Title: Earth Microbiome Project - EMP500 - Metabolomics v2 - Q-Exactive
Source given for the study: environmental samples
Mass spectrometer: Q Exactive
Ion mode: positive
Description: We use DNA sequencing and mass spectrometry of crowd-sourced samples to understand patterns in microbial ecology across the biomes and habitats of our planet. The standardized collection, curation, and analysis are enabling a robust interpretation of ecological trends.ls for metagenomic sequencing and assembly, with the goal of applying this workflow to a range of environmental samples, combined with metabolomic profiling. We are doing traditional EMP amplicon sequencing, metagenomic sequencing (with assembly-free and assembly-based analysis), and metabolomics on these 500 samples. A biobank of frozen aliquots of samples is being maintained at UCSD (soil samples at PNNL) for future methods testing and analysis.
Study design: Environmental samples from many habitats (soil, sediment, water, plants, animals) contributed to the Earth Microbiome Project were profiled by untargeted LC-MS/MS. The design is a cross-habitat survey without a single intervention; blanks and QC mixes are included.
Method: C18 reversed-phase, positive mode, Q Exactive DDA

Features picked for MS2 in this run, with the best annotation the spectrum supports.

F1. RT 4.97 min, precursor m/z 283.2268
55.055,38 <C4H7+>
57.070,27 <C4H9+>
67.055,39 <C5H7+>
69.070,100 <C5H9+>
79.054,26 <C6H7+>
81.070,85 <C6H9+>
83.049,22 <C5H7O+>
83.086,64 <C6H11+>
91.054,25 <C7H7+>
93.070,76 <C7H9+>
95.086,88 <C7H11+>
101.060,42 <C5H9O2+>
105.070,23 <C8H9+>
107.086,90 <C8H11+>
109.101,43 <C8H13+>
111.044,41 <C6H7O2+>
119.086,20 <C9H11+>
121.101,76
123.080,21 <C8H11O+>
123.117,21 <C9H15+>
129.054,26
129.070,19
131.085,21
133.101,22
135.117,74
145.101,25
147.117,19
149.133,39 <C11H17+>
155.086,20
163.148,23
169.101,27
219.211,67
223.148,33
229.196,27
247.205,54
265.218,40
-> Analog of FA 18:2; mass difference +1.9793, +O -CH2. Formula C17H30O3, [M+H]+. The formula is firmer than the structure.

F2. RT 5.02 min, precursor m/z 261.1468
55.055,8 <C4H7+>
67.055,14 <C5H7+>
69.070,7 <C5H9+>
79.055,14 <C6H7+>
81.070,17 <C6H9+>
91.054,40 <C7H7+>
93.070,19 <C7H9+>
95.086,15 <C7H11+>
105.070,22 <C8H9+>
107.086,9 <C8H11+>
109.101,8 <C8H13+>
117.070,16 <C9H9+>
119.086,33 <C9H11+>
121.101,13
131.085,31
133.101,28
143.085,10 <C11H11+>
145.101,21
147.080,11 <C10H11O+>
147.117,21
149.096,8 <C10H13O+>
155.085,9 <C12H11+>
157.101,9 <C12H13+>
159.081,8 <C11H11O+>
159.117,16
161.133,7 <C12H17+>
169.101,9 <C13H13+ loss of CH9NaO3>
183.117,12 <C14H15+ loss of H7NaO3>
187.111,7 <C13H15O+ loss of CH7NaO2>
201.127,7 <C14H17O+ loss of H5NaO2>
201.164,13
215.143,8
225.164,11
243.139,11
243.174,14
261.147,100 <C14H22NaO3+ (precursor)>
-> The ion is C14H22NaO3+. This ion alone may not settle the call. Estimated probability 0.90.

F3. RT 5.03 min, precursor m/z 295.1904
67.055,20 <C5H7+>
69.070,11 <C5H9+>
71.086,7
79.054,12 <C6H7+>
81.070,29 <C6H9+>
83.086,10 <C6H11+>
91.055,8 <C7H7+>
93.070,18 <C7H9+>
95.086,22 <C7H11+>
99.080,8 <C6H11O+>
105.070,9 <C8H9+>
107.085,15 <C8H11+>
109.065,10 <C7H9O+>
109.101,11 <C8H13+>
111.044,13 <C6H7O2+>
111.081,7 <C7H11O+>
119.086,10 <C9H11+>
121.101,17
123.080,9 <C8H11O+>
133.101,9
135.117,10
137.060,100 <C8H9O2+>
137.096,6 <C9H13O+>
145.101,7
147.117,14
149.096,8 <C10H13O+>
149.132,8 <C11H17+>
161.096,8 <C11H13O+>
163.112,7 <C11H15O+>
175.112,7 <C12H15O+>
203.179,8
231.175,12 <C16H23O+ loss of CH2O2 + H2O>
249.185,9 <C16H25O2+ loss of CH2O2>
259.205,6
277.180,29 <C17H25O3+ loss of H2O>
277.216,24
-> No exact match. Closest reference: FA 18:2;O3 ([M+H-2H2O]+ 293.2111), shifted by +1.9793 (+O -CH2). Ion formula C17H27O4+. The link is tentative.

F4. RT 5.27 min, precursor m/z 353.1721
55.055,5 <C4H7+>
57.034,4 <C3H5O+>
67.055,10 <C5H7+>
69.070,6 <C5H9+>
79.054,7 <C6H7+>
81.070,14 <C6H9+>
83.086,6 <C6H11+>
91.054,5 <C7H7+>
93.070,11 <C7H9+>
95.049,7 <C6H7O+>
95.086,11 <C7H11+>
105.070,8 <C8H9+>
107.085,11 <C8H11+>
109.065,10 <C7H9O+>
109.101,8 <C8H13+>
117.070,7 <C9H9+>
119.086,8 <C9H11+>
121.101,6
123.081,5 <C8H11O+>
129.070,6 <C10H9+>
131.086,8
133.101,7
135.080,7 <C9H11O+>
143.085,7 <C11H11+>
145.101,9
147.117,6
155.086,6 <C12H11+>
157.101,7 <C12H13+>
159.117,7
169.101,7 <C13H13+>
171.117,6 <C13H15+>
183.117,5 <C14H15+>
197.133,7 <C15H17+>
299.200,12
335.240,11
353.172,100 <C20H26NaO4+ (precursor)>
-> The ion is C20H26NaO4+. This ion alone may not settle the call. Estimated probability 0.91.

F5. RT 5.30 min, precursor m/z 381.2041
59.049,3
67.054,6 <C5H7+>
69.070,5 <C5H9+>
81.070,14 <C6H9+>
81.094,4
83.086,4
93.070,8 <C7H9+>
95.085,8 <C7H11+>
97.065,4
105.070,6 <C8H9+>
107.086,7 <C8H11+>
109.101,5 <C8H13+>
117.070,4 <C9H9+>
119.085,5 <C9H11+>
121.065,4 <C8H9O+>
121.101,6
131.085,5
133.101,9
135.117,6
145.101,6
147.117,4
157.100,6 <C12H13+>
177.128,4
185.133,4 <C14H17+>
195.781,4
201.161,4
215.068,4 <C11H12NaO3+>
215.105,7 <C12H16NaO2+>
271.131,4
297.148,5 <C19H21O3+ loss of C3H9NaO>
363.193,100 <C22H28NaO3+ loss of H2O>
381.204,95 <C22H30NaO4+ (precursor)>
-> Ion C22H30NaO4+, likely [M+Na]+ of C22H30O4; structure open. Estimated probability 0.95.
Chance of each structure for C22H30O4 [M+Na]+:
delta(9)-Tetrahydrocannabinolic acid, CCCCCc1cc2c(c(O)c1C(=O)O)C1C=C(C)CCC1C(C)(C)O2: 0.21
13-epi-13-J4-NeuroP, CCC1C(=O)C=CC1C=CC(O)CC=CCC=CCC=CCCC(=O)O: 0.06
Cannabidiolic acid, C=C(C)C1CCC(C)=CC1c1c(O)cc(CCCCC)c(C(=O)O)c1O: 0.05
20-epi-20-A4-NeuroP, CCC(O)C=CC1C=CC(=O)C1CC=CCC=CCC=CCCC(=O)O: 0.05
13-epi-13-A4-NeuroP, CCC1C=CC(=O)C1C=CC(O)CC=CCC=CCC=CCCC(=O)O: 0.04
something else: 0.59

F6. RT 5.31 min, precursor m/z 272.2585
55.055,7 <C4H7+>
56.050,10 <C3H6N+>
57.070,5 <C4H9+>
67.055,9 <C5H7+>
69.070,10 <C5H9+>
79.054,6 <C6H7+>
81.070,11 <C6H9+>
82.065,4 <C5H8N+>
83.049,3 <C5H7O+>
83.086,8 <C6H11+>
91.054,3 <C7H7+>
93.070,8 <C7H9+>
95.086,9 <C7H11+>
97.101,4 <C7H13+>
105.070,3
107.085,4 <C8H11+>
109.101,5 <C8H13+>
117.070,6
121.101,5
131.086,7
135.117,3
143.086,3
145.101,8
157.102,4
159.117,7
171.117,7
173.133,3
185.133,3
213.164,3
224.237,19 <C15H30N+ loss of CH4O2>
227.179,3
236.237,10 <C16H30N+ loss of 2 H2O>
237.164,4
254.248,100 <C16H32NO+ loss of H2O>
255.175,5
272.259,3 <C16H34NO2+ (precursor)>
-> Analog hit: SPB 17:1;O2 | [M+H]+ | delta -14.0157 | -CH2. Formula C16H33NO2, [M+H]+. Treat the relationship as a lead only.

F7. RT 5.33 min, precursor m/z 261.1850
55.055,13 <C4H7+>
67.055,17 <C5H7+>
69.070,13 <C5H9+>
79.054,15 <C6H7+>
81.070,24 <C6H9+>
91.054,32 <C7H7+>
93.070,21 <C7H9+>
95.086,22 <C7H11+>
105.070,38 <C8H9+>
107.086,16 <C8H11+>
109.101,10 <C8H13+>
117.070,15 <C9H9+>
119.086,47 <C9H11+>
121.101,11
129.070,9 <C10H9+>
131.086,28
133.101,50
145.101,37
147.117,34
149.096,12 <C10H13O+>
157.101,10 <C12H13+>
159.117,29
161.096,8 <C11H13O+>
161.133,20 <C12H17+>
169.101,12
173.133,13 <C13H17+ loss of C4H8O2>
183.117,17 <C14H15+ loss of C3H10O2>
187.112,8 <C13H15O+ loss of C4H10O>
199.148,9
201.128,10 <C14H17O+ loss of C3H8O>
201.164,15 <C15H21+ loss of C2H4O2>
215.143,9 <C15H19O+ loss of C2H6O>
225.164,16 <C17H21+ loss of 2 H2O>
243.138,8
243.175,16 <C17H23O+ loss of H2O>
261.185,100 <C17H25O2+ (precursor)>
-> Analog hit: FA 20:4;O | [M+H-H2O]+ | delta -42.0470 | -C3H6. Ion formula C17H25O2+. The scaffold is a hypothesis.

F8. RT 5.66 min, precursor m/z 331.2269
57.034,41 <C3H5O+>
67.055,72 <C5H7+>
69.070,42 <C5H9+>
79.054,57 <C6H7+>
81.070,100 <C6H9+>
91.054,79 <C7H7+>
93.070,70 <C7H9+>
95.086,96 <C7H11+>
101.060,65
105.070,82 <C8H9+>
107.085,62 <C8H11+>
109.065,40 <C7H9O+>
109.101,64 <C8H13+>
117.070,65 <C9H9+>
119.086,76 <C9H11+>
121.101,62
129.055,49
129.070,45
131.086,75
133.101,69
135.117,51
143.086,42 <C11H11+>
145.101,75
147.117,55
151.075,68 <C9H11O2+>
157.101,43 <C12H13+>
159.117,39
161.132,50 <C12H17+>
171.117,42 <C13H15+>
173.132,46 <C13H17+>
187.148,58
201.128,37 <C14H17O+>
299.199,40
313.180,41
313.217,44 <C21H29O2+ loss of H2O>
331.227,88 <C21H31O3+ (precursor)>
-> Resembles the [M+H-H2O]+ spectrum of FA 18:4;O (m/z 275.2006); the precursor differs by +C3H4O. Ion formula C21H31O3+. The link is tentative.
